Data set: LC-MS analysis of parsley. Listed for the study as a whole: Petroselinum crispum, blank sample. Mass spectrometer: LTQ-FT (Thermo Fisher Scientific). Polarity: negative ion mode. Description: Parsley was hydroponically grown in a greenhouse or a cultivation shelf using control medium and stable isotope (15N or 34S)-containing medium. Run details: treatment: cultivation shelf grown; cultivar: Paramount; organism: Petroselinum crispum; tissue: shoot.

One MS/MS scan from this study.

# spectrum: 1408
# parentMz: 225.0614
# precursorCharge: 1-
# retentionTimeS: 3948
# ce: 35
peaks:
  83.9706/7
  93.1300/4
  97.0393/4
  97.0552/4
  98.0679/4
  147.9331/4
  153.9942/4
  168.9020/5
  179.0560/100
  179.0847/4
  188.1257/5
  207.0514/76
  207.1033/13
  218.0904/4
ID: Composition C7H13O8-; not identified further.
Fragment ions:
  207.0514 C7H11O7- loss of H2O
  179.0560 C6H11O6- loss of CH2O2
